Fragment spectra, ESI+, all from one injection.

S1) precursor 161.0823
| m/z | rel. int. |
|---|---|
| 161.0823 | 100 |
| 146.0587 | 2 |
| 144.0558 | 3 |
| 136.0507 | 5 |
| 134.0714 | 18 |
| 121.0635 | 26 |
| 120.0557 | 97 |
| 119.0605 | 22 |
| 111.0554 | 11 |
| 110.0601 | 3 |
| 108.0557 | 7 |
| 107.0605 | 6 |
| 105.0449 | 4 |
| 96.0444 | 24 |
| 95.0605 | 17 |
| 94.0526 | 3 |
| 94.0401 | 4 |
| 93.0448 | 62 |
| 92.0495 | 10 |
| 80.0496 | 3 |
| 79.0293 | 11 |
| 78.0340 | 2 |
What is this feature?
Ion formula C8H9N4+; adduct and structure open. Estimated probability 1.00. Elutes at 0.1 min.
Assigned peaks: 79.0293 C4H3N2+ (C4H6N2 lost); 92.0495 C6H6N+ (C2H3N3 lost); 93.0448 C5H5N2+ (C3H4N2 lost); 94.0401 C4H4N3+ (C4H5N lost); 95.0605 C5H7N2+ (C3H2N2 lost); 107.0605 C6H7N2+ (C2H2N2 lost); 108.0557 C5H6N3+ (C3H3N lost); 119.0605 C7H7N2+ (CH2N2 lost); 120.0557 C6H6N3+ (C2H3N lost); 121.0635 C6H7N3+•; 134.0714 C7H8N3+ (HCN lost); 161.0823 C8H9N4+ (precursor)

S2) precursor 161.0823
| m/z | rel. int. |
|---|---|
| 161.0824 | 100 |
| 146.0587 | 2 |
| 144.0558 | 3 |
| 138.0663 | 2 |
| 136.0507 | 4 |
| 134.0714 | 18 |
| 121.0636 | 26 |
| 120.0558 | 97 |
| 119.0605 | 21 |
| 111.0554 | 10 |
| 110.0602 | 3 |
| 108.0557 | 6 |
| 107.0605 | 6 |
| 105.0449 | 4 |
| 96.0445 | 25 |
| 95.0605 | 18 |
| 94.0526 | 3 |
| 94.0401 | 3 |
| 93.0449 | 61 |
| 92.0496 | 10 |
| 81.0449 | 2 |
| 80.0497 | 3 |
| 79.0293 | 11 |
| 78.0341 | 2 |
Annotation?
Ion formula C8H9N4+; adduct and structure open. Estimated probability 1.00. Elutes at 0.2 min.
Assigned peaks: 79.0293 C4H3N2+ (C4H6N2 lost); 92.0496 C6H6N+ (C2H3N3 lost); 93.0449 C5H5N2+ (C3H4N2 lost); 95.0605 C5H7N2+ (C3H2N2 lost); 105.0449 C6H5N2+ (C2H4N2 lost); 107.0605 C6H7N2+ (C2H2N2 lost); 108.0557 C5H6N3+ (C3H3N lost); 119.0605 C7H7N2+ (CH2N2 lost); 120.0558 C6H6N3+ (C2H3N lost); 121.0636 C6H7N3+•; 134.0714 C7H8N3+ (HCN lost); 161.0824 C8H9N4+ (precursor)

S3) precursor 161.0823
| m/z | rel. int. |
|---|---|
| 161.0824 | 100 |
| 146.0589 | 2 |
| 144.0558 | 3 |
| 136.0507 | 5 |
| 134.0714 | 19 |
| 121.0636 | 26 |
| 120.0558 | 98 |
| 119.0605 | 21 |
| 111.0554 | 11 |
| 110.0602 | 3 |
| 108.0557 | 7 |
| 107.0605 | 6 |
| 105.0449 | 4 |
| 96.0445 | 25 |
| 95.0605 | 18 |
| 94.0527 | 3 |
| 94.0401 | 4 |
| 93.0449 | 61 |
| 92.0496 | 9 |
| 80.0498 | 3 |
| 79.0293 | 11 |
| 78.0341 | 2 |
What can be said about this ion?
Ion formula C8H9N4+; adduct and structure open. Estimated probability 1.00. Elutes at 0.3 min.
Assigned peaks: 79.0293 C4H3N2+ (C4H6N2 lost); 92.0496 C6H6N+ (C2H3N3 lost); 93.0449 C5H5N2+ (C3H4N2 lost); 94.0401 C4H4N3+ (C4H5N lost); 95.0605 C5H7N2+ (C3H2N2 lost); 107.0605 C6H7N2+ (C2H2N2 lost); 108.0557 C5H6N3+ (C3H3N lost); 119.0605 C7H7N2+ (CH2N2 lost); 120.0558 C6H6N3+ (C2H3N lost); 121.0636 C6H7N3+•; 134.0714 C7H8N3+ (HCN lost); 161.0824 C8H9N4+ (precursor)

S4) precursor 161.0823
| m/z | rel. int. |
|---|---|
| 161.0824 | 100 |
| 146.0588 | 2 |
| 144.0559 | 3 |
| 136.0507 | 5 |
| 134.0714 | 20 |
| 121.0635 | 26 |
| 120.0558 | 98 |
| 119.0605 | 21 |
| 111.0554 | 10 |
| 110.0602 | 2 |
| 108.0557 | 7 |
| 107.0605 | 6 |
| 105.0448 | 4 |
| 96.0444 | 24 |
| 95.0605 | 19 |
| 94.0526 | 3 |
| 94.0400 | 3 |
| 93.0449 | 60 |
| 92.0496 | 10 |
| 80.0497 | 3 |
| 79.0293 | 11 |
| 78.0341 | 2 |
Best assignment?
Ion formula C8H9N4+; adduct and structure open. Estimated probability 1.00. Elutes at 0.4 min.
Assigned peaks: 79.0293 C4H3N2+ (C4H6N2 lost); 92.0496 C6H6N+ (C2H3N3 lost); 93.0449 C5H5N2+ (C3H4N2 lost); 95.0605 C5H7N2+ (C3H2N2 lost); 107.0605 C6H7N2+ (C2H2N2 lost); 108.0557 C5H6N3+ (C3H3N lost); 119.0605 C7H7N2+ (CH2N2 lost); 120.0558 C6H6N3+ (C2H3N lost); 121.0635 C6H7N3+•; 134.0714 C7H8N3+ (HCN lost); 161.0824 C8H9N4+ (precursor)

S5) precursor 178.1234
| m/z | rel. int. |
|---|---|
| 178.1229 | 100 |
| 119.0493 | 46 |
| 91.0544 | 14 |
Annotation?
Ion formula C11H16NO+; adduct and structure open. Estimated probability 1.00. Elutes at 0.5 min.
Structure candidates for C11H16NO [M]+, most likely first: trimethyl(phenacyl)azanium, C[N+](C)(C)CC(=O)c1ccccc1 (14%); (2-formylphenyl)methyl-trimethylazanium, C[N+](C)(C)Cc1ccccc1C=O (9%); trimethyl-(4-methylbenzoyl)azanium, Cc1ccc(C(=O)[N+](C)(C)C)cc1 (7%); [(E)-2-(4-hydroxyphenyl)ethenyl]-trimethylazanium, C[N+](C)(C)C=Cc1ccc(O)cc1 (6%); other (64%)
Assigned peaks: 91.0544 C7H7+ (C4H9NO lost); 119.0493 C8H7O+ (C3H9N lost); 178.1229 C11H16NO+ (precursor)

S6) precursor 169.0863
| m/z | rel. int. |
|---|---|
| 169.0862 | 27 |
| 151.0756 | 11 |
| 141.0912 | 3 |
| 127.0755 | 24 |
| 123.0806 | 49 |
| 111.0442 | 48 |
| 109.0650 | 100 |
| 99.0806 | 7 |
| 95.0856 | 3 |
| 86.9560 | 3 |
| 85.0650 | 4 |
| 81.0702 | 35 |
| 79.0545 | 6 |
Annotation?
Ion formula C9H13O3+; adduct and structure open. Estimated probability 1.00. Elutes at 0.5 min.
Structure candidates for C9H12O3 [M+H]+, most likely first: 3-methyl-2-(3-oxobutyl)-2H-furan-5-one, CC(=O)CCC1OC(=O)C=C1C (18%); Epoxyoxophorone, CC1(C)CC(=O)C2OC2(C)C1=O (4%); 2-(3-oxobutyl)cyclopentane-1,3-dione, CC(=O)CCC1C(=O)CCC1=O (3%); CC(=O)CCC1=C(C)COC1=O (in silico) (3%); other (72%)
Assigned peaks: 79.0545 C6H7+ (C3H6O3 lost); 81.0702 C6H9+ (C3H4O3 lost); 85.0650 C5H9O+ (C4H4O2 lost); 99.0806 C6H11O+ (C3H2O2 lost); 109.0650 C7H9O+ (C2H4O2 lost); 111.0442 C6H7O2+ (C3H6O lost); 123.0806 C8H11O+ (CH2O2 lost); 127.0755 C7H11O2+ (C2H2O lost); 151.0756 C9H11O2+ (H2O lost); 169.0862 C9H13O3+ (precursor)

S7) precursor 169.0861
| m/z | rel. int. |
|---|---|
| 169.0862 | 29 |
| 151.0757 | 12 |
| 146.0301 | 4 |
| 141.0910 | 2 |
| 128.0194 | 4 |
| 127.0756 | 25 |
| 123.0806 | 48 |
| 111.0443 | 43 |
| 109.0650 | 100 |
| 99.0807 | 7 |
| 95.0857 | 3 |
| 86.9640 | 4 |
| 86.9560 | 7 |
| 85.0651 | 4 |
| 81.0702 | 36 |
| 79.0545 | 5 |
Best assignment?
C9H13O3+; most likely C9H12O3 as [M+H]+. No structure assigned. Estimated probability 0.82. Elutes at 0.6 min.
Structure candidates for C9H12O3 [M+H]+, most likely first: 3-methyl-2-(3-oxobutyl)-2H-furan-5-one, CC(=O)CCC1OC(=O)C=C1C (27%); 3,5-dimethyl-5-(2-oxopropyl)furan-2-one, CC(=O)CC1(C)C=C(C)C(=O)O1 (14%); CC(=O)CCC1=C(C)COC1=O (in silico) (5%); other (54%)
Assigned peaks: 79.0545 C6H7+ (C3H6O3 lost); 81.0702 C6H9+ (C3H4O3 lost); 85.0651 C5H9O+ (C4H4O2 lost); 99.0807 C6H11O+ (C3H2O2 lost); 109.0650 C7H9O+ (C2H4O2 lost); 111.0443 C6H7O2+ (C3H6O lost); 123.0806 C8H11O+ (CH2O2 lost); 127.0756 C7H11O2+ (C2H2O lost); 151.0757 C9H11O2+ (H2O lost); 169.0862 C9H13O3+ (precursor)

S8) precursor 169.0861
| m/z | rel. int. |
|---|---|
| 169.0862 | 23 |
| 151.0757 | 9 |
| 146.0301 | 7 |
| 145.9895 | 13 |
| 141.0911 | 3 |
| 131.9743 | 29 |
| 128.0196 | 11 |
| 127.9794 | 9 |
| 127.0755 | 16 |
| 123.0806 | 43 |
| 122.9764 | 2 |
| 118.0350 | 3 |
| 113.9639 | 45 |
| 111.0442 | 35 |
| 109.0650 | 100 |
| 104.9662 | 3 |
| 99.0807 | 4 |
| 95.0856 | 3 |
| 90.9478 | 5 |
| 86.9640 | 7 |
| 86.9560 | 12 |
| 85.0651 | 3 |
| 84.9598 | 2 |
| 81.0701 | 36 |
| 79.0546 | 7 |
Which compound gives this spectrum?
Ion formula C9H13O3+; adduct and structure open. Estimated probability 0.91. Elutes at 0.9 min.
Structure candidates for C9H12O3 [M+H]+, most likely first: 3,5-dimethyl-5-(2-oxopropyl)furan-2-one, CC(=O)CC1(C)C=C(C)C(=O)O1 (10%); CC(=O)CCC1=C(C)COC1=O (in silico) (6%); 3-methyl-2-(3-oxobutyl)-2H-furan-5-one, CC(=O)CCC1OC(=O)C=C1C (5%); other (79%)
Assigned peaks: 79.0546 C6H7+ (C3H6O3 lost); 81.0701 C6H9+ (C3H4O3 lost); 99.0807 C6H11O+ (C3H2O2 lost); 109.0650 C7H9O+ (C2H4O2 lost); 111.0442 C6H7O2+ (C3H6O lost); 123.0806 C8H11O+ (CH2O2 lost); 127.0755 C7H11O2+ (C2H2O lost); 151.0757 C9H11O2+ (H2O lost); 169.0862 C9H13O3+ (precursor)

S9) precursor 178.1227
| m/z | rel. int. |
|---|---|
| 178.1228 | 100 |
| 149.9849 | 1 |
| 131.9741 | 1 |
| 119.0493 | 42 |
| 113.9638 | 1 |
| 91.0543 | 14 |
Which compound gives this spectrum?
Ion formula C11H16NO+; adduct and structure open. Estimated probability 1.00. Elutes at 2.3 min.
Structure candidates for C11H16NO [M]+, most likely first: trimethyl(phenacyl)azanium, C[N+](C)(C)CC(=O)c1ccccc1 (31%); other (69%)
Assigned peaks: 91.0543 C7H7+ (C4H9NO lost); 119.0493 C8H7O+ (C3H9N lost); 178.1228 C11H16NO+ (precursor)

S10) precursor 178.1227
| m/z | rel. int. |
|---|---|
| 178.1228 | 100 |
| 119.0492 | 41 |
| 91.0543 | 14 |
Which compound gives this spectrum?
Ion formula C11H16NO+; adduct and structure open. Estimated probability 1.00. Elutes at 2.5 min.
Structure candidates for C11H16NO [M]+, most likely first: trimethyl(phenacyl)azanium, C[N+](C)(C)CC(=O)c1ccccc1 (14%); (2-formylphenyl)methyl-trimethylazanium, C[N+](C)(C)Cc1ccccc1C=O (9%); trimethyl-(4-methylbenzoyl)azanium, Cc1ccc(C(=O)[N+](C)(C)C)cc1 (7%); [(E)-2-(4-hydroxyphenyl)ethenyl]-trimethylazanium, C[N+](C)(C)C=Cc1ccc(O)cc1 (6%); other (64%)
Assigned peaks: 91.0543 C7H7+ (C4H9NO lost); 119.0492 C8H7O+ (C3H9N lost); 178.1228 C11H16NO+ (precursor)

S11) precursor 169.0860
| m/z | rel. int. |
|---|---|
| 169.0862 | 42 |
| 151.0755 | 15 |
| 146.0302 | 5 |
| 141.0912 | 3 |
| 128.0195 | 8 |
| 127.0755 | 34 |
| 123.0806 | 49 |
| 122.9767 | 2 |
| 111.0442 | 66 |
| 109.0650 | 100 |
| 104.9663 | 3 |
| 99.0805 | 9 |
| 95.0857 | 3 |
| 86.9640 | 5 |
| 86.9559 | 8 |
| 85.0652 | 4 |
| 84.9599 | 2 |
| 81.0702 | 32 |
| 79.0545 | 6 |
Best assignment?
Ion formula C9H13O3+; adduct and structure open. Estimated probability 1.00. Elutes at 3.1 min.
Structure candidates for C9H12O3 [M+H]+, most likely first: 3-methyl-2-(3-oxobutyl)-2H-furan-5-one, CC(=O)CCC1OC(=O)C=C1C (18%); Epoxyoxophorone, CC1(C)CC(=O)C2OC2(C)C1=O (4%); 2-(3-oxobutyl)cyclopentane-1,3-dione, CC(=O)CCC1C(=O)CCC1=O (3%); CC(=O)CCC1=C(C)COC1=O (in silico) (3%); other (72%)
Assigned peaks: 79.0545 C6H7+ (C3H6O3 lost); 81.0702 C6H9+ (C3H4O3 lost); 85.0652 C5H9O+ (C4H4O2 lost); 99.0805 C6H11O+ (C3H2O2 lost); 109.0650 C7H9O+ (C2H4O2 lost); 111.0442 C6H7O2+ (C3H6O lost); 123.0806 C8H11O+ (CH2O2 lost); 127.0755 C7H11O2+ (C2H2O lost); 151.0755 C9H11O2+ (H2O lost); 169.0862 C9H13O3+ (precursor)

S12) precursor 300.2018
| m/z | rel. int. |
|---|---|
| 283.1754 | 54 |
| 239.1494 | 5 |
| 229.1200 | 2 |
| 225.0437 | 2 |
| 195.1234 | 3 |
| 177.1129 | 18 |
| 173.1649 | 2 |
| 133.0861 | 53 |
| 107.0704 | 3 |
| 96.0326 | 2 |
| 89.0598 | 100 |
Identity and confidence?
[M+NH4]+ of C12H26O7: Hexaethylene glycol, OCCOCCOCCOCCOCCOCCO. Likely class: Organooxygen compounds. Estimated probability 0.94. Elutes at 3.2 min.
Structure candidates for C12H26O7 [M+NH4]+, most likely first: Hexaethylene glycol, OCCOCCOCCOCCOCCOCCO (94%); other (6%)
Assigned peaks: 89.0598 C4H9O2+; 133.0861 C6H13O3+; 239.1494 C10H23O6+ (C2H7NO lost); 283.1754 C12H27O7+ (NH3 lost)

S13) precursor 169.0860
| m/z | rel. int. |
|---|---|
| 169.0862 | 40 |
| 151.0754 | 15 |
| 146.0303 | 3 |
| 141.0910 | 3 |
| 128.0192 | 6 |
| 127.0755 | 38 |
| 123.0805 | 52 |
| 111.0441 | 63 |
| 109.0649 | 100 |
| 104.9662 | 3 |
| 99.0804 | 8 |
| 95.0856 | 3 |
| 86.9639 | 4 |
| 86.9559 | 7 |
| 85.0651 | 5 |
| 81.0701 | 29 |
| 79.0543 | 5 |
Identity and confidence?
Ion formula C9H13O3+; adduct and structure open. Estimated probability 1.00. Elutes at 3.2 min.
Structure candidates for C9H12O3 [M+H]+, most likely first: 3-methyl-2-(3-oxobutyl)-2H-furan-5-one, CC(=O)CCC1OC(=O)C=C1C (18%); Epoxyoxophorone, CC1(C)CC(=O)C2OC2(C)C1=O (4%); 2-(3-oxobutyl)cyclopentane-1,3-dione, CC(=O)CCC1C(=O)CCC1=O (3%); CC(=O)CCC1=C(C)COC1=O (in silico) (3%); other (72%)
Assigned peaks: 79.0543 C6H7+ (C3H6O3 lost); 81.0701 C6H9+ (C3H4O3 lost); 85.0651 C5H9O+ (C4H4O2 lost); 99.0804 C6H11O+ (C3H2O2 lost); 109.0649 C7H9O+ (C2H4O2 lost); 111.0441 C6H7O2+ (C3H6O lost); 123.0805 C8H11O+ (CH2O2 lost); 127.0755 C7H11O2+ (C2H2O lost); 151.0754 C9H11O2+ (H2O lost); 169.0862 C9H13O3+ (precursor)

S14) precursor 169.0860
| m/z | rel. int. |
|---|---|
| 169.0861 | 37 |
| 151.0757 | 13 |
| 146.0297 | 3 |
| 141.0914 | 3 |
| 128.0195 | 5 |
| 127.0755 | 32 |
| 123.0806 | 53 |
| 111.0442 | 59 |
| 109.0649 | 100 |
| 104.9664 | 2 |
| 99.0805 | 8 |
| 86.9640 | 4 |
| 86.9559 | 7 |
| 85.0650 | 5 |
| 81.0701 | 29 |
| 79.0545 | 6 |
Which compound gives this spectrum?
Ion formula C9H13O3+; adduct and structure open. Estimated probability 1.00. Elutes at 3.3 min.
Structure candidates for C9H12O3 [M+H]+, most likely first: 3-methyl-2-(3-oxobutyl)-2H-furan-5-one, CC(=O)CCC1OC(=O)C=C1C (18%); Epoxyoxophorone, CC1(C)CC(=O)C2OC2(C)C1=O (4%); 2-(3-oxobutyl)cyclopentane-1,3-dione, CC(=O)CCC1C(=O)CCC1=O (3%); CC(=O)CCC1=C(C)COC1=O (in silico) (3%); other (72%)
Assigned peaks: 79.0545 C6H7+ (C3H6O3 lost); 81.0701 C6H9+ (C3H4O3 lost); 85.0650 C5H9O+ (C4H4O2 lost); 99.0805 C6H11O+ (C3H2O2 lost); 109.0649 C7H9O+ (C2H4O2 lost); 111.0442 C6H7O2+ (C3H6O lost); 123.0806 C8H11O+ (CH2O2 lost); 127.0755 C7H11O2+ (C2H2O lost); 151.0757 C9H11O2+ (H2O lost); 169.0861 C9H13O3+ (precursor)

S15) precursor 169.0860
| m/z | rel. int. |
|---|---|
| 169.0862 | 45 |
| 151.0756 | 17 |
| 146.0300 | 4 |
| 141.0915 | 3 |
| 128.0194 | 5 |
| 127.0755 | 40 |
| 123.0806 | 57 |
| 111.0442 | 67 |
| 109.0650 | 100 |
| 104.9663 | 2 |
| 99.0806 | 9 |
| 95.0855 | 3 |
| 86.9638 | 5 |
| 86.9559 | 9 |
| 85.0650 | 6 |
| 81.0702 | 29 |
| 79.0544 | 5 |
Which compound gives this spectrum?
Ion formula C9H13O3+; adduct and structure open. Estimated probability 1.00. Elutes at 3.4 min.
Structure candidates for C9H12O3 [M+H]+, most likely first: 3-methyl-2-(3-oxobutyl)-2H-furan-5-one, CC(=O)CCC1OC(=O)C=C1C (18%); Epoxyoxophorone, CC1(C)CC(=O)C2OC2(C)C1=O (4%); 2-(3-oxobutyl)cyclopentane-1,3-dione, CC(=O)CCC1C(=O)CCC1=O (3%); CC(=O)CCC1=C(C)COC1=O (in silico) (3%); other (72%)
Assigned peaks: 79.0544 C6H7+ (C3H6O3 lost); 81.0702 C6H9+ (C3H4O3 lost); 85.0650 C5H9O+ (C4H4O2 lost); 99.0806 C6H11O+ (C3H2O2 lost); 109.0650 C7H9O+ (C2H4O2 lost); 111.0442 C6H7O2+ (C3H6O lost); 123.0806 C8H11O+ (CH2O2 lost); 127.0755 C7H11O2+ (C2H2O lost); 151.0756 C9H11O2+ (H2O lost); 169.0862 C9H13O3+ (precursor)

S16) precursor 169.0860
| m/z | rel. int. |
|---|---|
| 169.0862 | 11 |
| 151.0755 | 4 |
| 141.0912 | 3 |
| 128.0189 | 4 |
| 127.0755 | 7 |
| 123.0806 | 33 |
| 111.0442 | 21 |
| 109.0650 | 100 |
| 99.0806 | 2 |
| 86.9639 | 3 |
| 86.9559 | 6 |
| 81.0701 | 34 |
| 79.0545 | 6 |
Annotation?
Ion formula C9H13O3+; adduct and structure open. Estimated probability 1.00. Elutes at 3.5 min.
Assigned peaks: 79.0545 C6H7+ (C3H6O3 lost); 81.0701 C6H9+ (C3H4O3 lost); 109.0650 C7H9O+ (C2H4O2 lost); 111.0442 C6H7O2+ (C3H6O lost); 123.0806 C8H11O+ (CH2O2 lost); 127.0755 C7H11O2+ (C2H2O lost); 169.0862 C9H13O3+ (precursor)

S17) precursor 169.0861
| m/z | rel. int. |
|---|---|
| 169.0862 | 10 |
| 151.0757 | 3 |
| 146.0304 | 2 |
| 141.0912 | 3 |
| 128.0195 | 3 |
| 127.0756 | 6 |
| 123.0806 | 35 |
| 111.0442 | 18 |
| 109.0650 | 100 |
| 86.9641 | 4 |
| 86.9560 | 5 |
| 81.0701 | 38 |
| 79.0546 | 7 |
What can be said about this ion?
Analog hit: Vanylglycol | COc1cc(C(O)CO)ccc1O | [M+H-H2O]+ | delta +2.0157 | +H2. Ion formula C9H13O3+. The scaffold is a hypothesis. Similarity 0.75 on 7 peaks. Elutes at 3.6 min.
Assigned peaks: 79.0546 C6H7+ (C3H6O3 lost); 81.0701 C6H9+ (C3H4O3 lost); 109.0650 C7H9O+ (C2H4O2 lost); 111.0442 C6H7O2+ (C3H6O lost); 123.0806 C8H11O+ (CH2O2 lost); 127.0756 C7H11O2+ (C2H2O lost); 151.0757 C9H11O2+ (H2O lost); 169.0862 C9H13O3+ (precursor)

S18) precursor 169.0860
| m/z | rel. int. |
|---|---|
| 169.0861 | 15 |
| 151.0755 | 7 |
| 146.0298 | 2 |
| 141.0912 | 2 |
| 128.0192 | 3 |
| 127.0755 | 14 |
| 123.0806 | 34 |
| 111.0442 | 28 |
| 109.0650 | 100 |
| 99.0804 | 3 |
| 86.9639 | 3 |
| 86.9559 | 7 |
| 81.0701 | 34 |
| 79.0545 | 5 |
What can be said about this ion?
C9H13O3+; most likely C9H12O3 as [M+H]+. No structure assigned. Estimated probability 0.82. Elutes at 3.7 min.
Structure candidates for C9H12O3 [M+H]+, most likely first: 3-methyl-2-(3-oxobutyl)-2H-furan-5-one, CC(=O)CCC1OC(=O)C=C1C (27%); 3,5-dimethyl-5-(2-oxopropyl)furan-2-one, CC(=O)CC1(C)C=C(C)C(=O)O1 (14%); CC(=O)CCC1=C(C)COC1=O (in silico) (5%); other (54%)
Assigned peaks: 79.0545 C6H7+ (C3H6O3 lost); 81.0701 C6H9+ (C3H4O3 lost); 109.0650 C7H9O+ (C2H4O2 lost); 111.0442 C6H7O2+ (C3H6O lost); 123.0806 C8H11O+ (CH2O2 lost); 127.0755 C7H11O2+ (C2H2O lost); 151.0755 C9H11O2+ (H2O lost); 169.0861 C9H13O3+ (precursor)

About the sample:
Source given for the study: environmental samples
MS platform: Q Exactive
Study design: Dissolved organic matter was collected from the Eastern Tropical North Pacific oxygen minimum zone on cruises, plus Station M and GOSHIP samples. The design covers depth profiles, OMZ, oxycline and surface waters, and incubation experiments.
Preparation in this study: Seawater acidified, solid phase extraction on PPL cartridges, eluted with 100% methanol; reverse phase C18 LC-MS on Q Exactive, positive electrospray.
Sample metadata: setting: oxycline; method: C18 reverse phase, Q Exactive, positive ESI; extract: solid phase extraction (PPL), methanol; material: dissolved organic matter from seawater (PPL extract)
Data set: Lab ETNP 2017 and 2018
Accession: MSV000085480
